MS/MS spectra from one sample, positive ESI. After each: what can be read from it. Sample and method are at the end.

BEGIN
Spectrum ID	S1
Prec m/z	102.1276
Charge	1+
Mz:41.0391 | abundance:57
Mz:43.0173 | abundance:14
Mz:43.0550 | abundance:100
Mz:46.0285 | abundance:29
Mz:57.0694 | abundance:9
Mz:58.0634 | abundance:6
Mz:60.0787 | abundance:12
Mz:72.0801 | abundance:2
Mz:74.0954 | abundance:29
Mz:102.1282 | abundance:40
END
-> The ion is C6H16N+. Class: Organonitrogen compounds. Estimated probability 1.00. Retention time: 104.9 min.
Peak formulas, by exact mass: 41.0391: C3H5+ loss of C3H11N | 43.0550: C3H7+ loss of C3H9N | 57.0694: C4H9+ loss of C2H7N | 74.0954: C4H12N+ loss of C2H4 | 102.1282: C6H16N+ (precursor)

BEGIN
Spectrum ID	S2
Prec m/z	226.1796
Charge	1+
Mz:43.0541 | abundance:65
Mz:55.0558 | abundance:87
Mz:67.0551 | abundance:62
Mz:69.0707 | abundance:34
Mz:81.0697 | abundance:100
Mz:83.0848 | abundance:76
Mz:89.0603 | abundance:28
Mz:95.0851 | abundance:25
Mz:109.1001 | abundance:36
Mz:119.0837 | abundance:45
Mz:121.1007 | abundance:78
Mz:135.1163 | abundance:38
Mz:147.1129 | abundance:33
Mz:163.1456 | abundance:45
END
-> The ion is C13H24NO2+. Estimated probability 1.00. Retention time: 104.9 min.
Peak formulas, by exact mass: 43.0541: C3H7+ | 67.0551: C5H7+ | 69.0707: C5H9+ | 81.0697: C6H9+ | 83.0848: C6H11+ | 95.0851: C7H11+ | 109.1001: C8H13+ | 121.1007: C9H13+ | 135.1163: C10H15+ loss of C3H9NO2

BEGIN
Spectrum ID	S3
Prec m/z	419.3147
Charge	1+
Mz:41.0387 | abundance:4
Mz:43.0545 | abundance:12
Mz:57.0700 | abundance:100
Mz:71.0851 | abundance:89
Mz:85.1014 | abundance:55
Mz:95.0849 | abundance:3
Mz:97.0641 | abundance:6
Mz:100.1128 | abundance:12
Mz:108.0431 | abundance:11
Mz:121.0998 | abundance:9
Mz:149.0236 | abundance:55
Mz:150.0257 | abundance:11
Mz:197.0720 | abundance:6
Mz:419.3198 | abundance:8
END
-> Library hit: Bis(3,5,5-trimethylhexyl) phthalate; C26H42O4; [M+H]+; CC(CCOC(=O)c1ccccc1C(=O)OCCC(C)CC(C)(C)C)CC(C)(C)C. Ambiguous: Diisononyl phthalate (CC(C)CCCCCCOC(=O)c1ccccc1C(=O)OCCCCCCC(C)C) fits too. Retention time: 104.9 min.
Peak formulas, by exact mass: 43.0545: C3H7+ | 57.0700: C4H9+ | 71.0851: C5H11+ | 85.1014: C6H13+ | 149.0236: C8H5O3+ | 419.3198: C26H43O4+ (precursor)

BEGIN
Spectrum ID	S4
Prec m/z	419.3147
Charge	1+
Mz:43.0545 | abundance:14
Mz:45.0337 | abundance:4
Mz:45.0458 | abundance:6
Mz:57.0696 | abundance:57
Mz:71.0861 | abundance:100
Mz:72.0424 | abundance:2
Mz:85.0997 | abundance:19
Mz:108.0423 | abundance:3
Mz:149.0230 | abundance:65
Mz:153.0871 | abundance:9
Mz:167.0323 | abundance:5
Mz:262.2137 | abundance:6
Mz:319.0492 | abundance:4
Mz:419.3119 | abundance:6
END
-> [M+H]+, C26H42O4, CC(CCOC(=O)c1ccccc1C(=O)OCCC(C)CC(C)(C)C)CC(C)(C)C, Bis(3,5,5-trimethylhexyl) phthalate [level 2] Alternative with the same formula: Diisononyl phthalate (CC(C)CCCCCCOC(=O)c1ccccc1C(=O)OCCCCCCC(C)C). Retention time: 104.9 min.
Peak formulas, by exact mass: 43.0545: C3H7+ | 57.0696: C4H9+ | 71.0861: C5H11+ | 149.0230: C8H5O3+ | 419.3119: C26H43O4+ (precursor)

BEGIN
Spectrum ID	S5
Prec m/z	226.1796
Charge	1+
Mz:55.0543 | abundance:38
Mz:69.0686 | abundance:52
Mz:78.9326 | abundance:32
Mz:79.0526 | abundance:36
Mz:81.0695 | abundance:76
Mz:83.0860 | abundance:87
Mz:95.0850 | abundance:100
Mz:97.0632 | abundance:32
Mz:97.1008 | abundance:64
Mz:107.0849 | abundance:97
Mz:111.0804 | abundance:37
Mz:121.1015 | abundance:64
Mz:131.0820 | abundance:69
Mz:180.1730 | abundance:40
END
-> The ion is C13H24NO2+. Estimated probability 1.00. Retention time: 104.9 min.
Peak formulas, by exact mass: 55.0543: C4H7+ | 81.0695: C6H9+ | 83.0860: C6H11+ | 95.0850: C7H11+ | 97.1008: C7H13+ | 107.0849: C8H11+ | 111.0804: C7H11O+ | 121.1015: C9H13+

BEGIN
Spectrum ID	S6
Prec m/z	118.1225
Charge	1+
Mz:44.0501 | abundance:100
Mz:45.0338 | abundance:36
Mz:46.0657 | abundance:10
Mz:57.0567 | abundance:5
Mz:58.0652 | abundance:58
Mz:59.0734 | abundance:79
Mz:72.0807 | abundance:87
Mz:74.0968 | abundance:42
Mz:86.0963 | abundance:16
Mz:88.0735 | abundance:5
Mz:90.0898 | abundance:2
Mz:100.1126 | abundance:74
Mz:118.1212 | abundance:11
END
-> N,N-Diethylethanolamine, C6H15NO, [M+H]+, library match (level 2). SMILES CCN(CC)CCO. (Organic nitrogen compounds / Organonitrogen compounds). Retention time: 105.0 min.
Peak formulas, by exact mass: 44.0501: C2H6N+ loss of C4H10O | 45.0338: C2H5O+ loss of C4H11N | 46.0657: C2H8N+ loss of C4H8O | 58.0652: C3H8N+ loss of C3H8O | 72.0807: C4H10N+ loss of C2H6O | 74.0968: C4H12N+ loss of C2H4O | 100.1126: C6H14N+ loss of H2O | 118.1212: C6H16NO+ (precursor)

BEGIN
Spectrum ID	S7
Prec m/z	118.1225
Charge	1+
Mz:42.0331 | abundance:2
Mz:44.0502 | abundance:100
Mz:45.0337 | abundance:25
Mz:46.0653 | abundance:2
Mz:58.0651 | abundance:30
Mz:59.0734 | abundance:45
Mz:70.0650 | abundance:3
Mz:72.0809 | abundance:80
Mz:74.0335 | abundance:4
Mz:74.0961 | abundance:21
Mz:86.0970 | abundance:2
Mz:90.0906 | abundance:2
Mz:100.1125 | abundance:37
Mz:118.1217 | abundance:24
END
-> Putatively N,N-Diethylethanolamine (C6H15NO, [M+H]+): CCN(CC)CCO. Compound class: Organic nitrogen compounds / Organonitrogen compounds. Retention time: 105.0 min.
Peak formulas, by exact mass: 44.0502: C2H6N+ loss of C4H10O | 45.0337: C2H5O+ loss of C4H11N | 46.0653: C2H8N+ loss of C4H8O | 58.0651: C3H8N+ loss of C3H8O | 70.0650: C4H8N+ loss of C2H8O | 72.0809: C4H10N+ loss of C2H6O | 74.0961: C4H12N+ loss of C2H4O | 100.1125: C6H14N+ loss of H2O | 118.1217: C6H16NO+ (precursor)

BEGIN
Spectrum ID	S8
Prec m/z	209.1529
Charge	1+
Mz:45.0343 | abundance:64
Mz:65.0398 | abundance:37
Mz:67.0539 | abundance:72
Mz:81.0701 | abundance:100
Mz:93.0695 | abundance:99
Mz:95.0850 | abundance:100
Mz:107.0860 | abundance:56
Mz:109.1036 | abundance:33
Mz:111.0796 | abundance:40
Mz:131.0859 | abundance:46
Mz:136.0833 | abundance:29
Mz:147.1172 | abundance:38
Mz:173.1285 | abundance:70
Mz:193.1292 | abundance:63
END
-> The ion is C13H21O2+. Estimated probability 1.00. Retention time: 105.0 min.
Peak formulas, by exact mass: 45.0343: C2H5O+ | 67.0539: C5H7+ | 81.0701: C6H9+ | 93.0695: C7H9+ | 95.0850: C7H11+ | 107.0860: C8H11+ | 111.0796: C7H11O+ loss of C6H10O | 131.0859: C10H11+ loss of C3H10O2 | 147.1172: C11H15+ loss of C2H6O2

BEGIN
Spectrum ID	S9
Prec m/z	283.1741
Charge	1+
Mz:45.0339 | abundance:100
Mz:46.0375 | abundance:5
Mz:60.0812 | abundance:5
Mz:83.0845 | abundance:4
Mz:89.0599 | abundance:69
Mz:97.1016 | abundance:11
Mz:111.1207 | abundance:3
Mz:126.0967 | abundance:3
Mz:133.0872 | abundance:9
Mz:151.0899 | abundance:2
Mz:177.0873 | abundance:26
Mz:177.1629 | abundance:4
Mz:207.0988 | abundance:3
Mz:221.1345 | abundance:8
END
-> Hexaethylene glycol, OCCOCCOCCOCCOCCOCCO or a close isomer (C12H26O7, [M+H]+). Class: Organooxygen compounds. Estimated probability 0.94. Retention time: 105.1 min.
Structure candidates for C12H26O7 [M+H]+, most likely first: Hexaethylene glycol, OCCOCCOCCOCCOCCOCCO (47%) | not listed (53%)
Peak formulas, by exact mass: 45.0339: C2H5O+ | 89.0599: C4H9O2+ | 97.1016: C7H13+

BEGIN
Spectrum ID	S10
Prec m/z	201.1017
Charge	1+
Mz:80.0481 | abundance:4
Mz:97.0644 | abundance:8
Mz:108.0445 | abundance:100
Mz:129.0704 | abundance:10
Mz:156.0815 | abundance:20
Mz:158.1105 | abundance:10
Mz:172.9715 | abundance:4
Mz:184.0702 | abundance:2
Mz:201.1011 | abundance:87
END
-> 4,4`-Oxydianiline, C12H12N2O, [M+H]+, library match (level 2). SMILES Nc1ccc(Oc2ccc(N)cc2)cc1. Class: Benzene and substituted derivatives. Retention time: 105.1 min.
Peak formulas, by exact mass: 108.0445: C6H6NO+ loss of C6H7N | 129.0704: C10H9+ loss of C2H4N2O | 156.0815: C11H10N+ loss of CH3NO | 201.1011: C12H13N2O+ (precursor)

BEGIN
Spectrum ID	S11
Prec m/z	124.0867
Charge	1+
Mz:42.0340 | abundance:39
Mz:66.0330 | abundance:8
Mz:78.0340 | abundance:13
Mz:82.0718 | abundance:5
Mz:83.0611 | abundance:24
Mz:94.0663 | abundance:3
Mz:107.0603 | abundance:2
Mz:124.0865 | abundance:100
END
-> The ion is C6H10N3+. Estimated probability 1.00. Retention time: 105.2 min.
Peak formulas, by exact mass: 42.0340: C2H4N+ loss of C4H6N2 | 66.0330: C4H4N+ loss of C2H6N2 | 78.0340: C5H4N+ loss of CH6N2 | 83.0611: C4H7N2+ loss of C2H3N | 107.0603: C6H7N2+ loss of NH3 | 124.0865: C6H10N3+ (precursor)

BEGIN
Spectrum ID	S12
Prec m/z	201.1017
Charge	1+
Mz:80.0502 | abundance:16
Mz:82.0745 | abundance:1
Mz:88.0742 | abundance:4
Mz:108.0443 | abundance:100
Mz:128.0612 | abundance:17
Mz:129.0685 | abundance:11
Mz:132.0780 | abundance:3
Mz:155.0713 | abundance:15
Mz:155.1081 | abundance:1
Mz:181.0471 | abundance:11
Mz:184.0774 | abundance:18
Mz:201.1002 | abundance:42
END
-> C12H12N2O, seen as [M+H]+; assigned to 4,4`-Oxydianiline, Nc1ccc(Oc2ccc(N)cc2)cc1. Class: Benzene and substituted derivatives. Estimated probability 0.99. Retention time: 105.2 min.
Structure candidates for C12H12N2O [M+H]+, most likely first: 4,4`-Oxydianiline, Nc1ccc(Oc2ccc(N)cc2)cc1 (99%) | not listed (1%)
Peak formulas, by exact mass: 80.0502: C5H6N+ | 108.0443: C6H6NO+ loss of C6H7N | 128.0612: C10H8+• | 201.1002: C12H13N2O+ (precursor)

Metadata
Organism: Homo sapiens
Acquired on: 6545 Q-TOF LC/MS
Sample metadata: dose: 2 uL injection
Project: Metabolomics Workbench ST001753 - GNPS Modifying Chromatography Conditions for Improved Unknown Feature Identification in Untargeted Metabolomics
Keywords: GNPS
Accession: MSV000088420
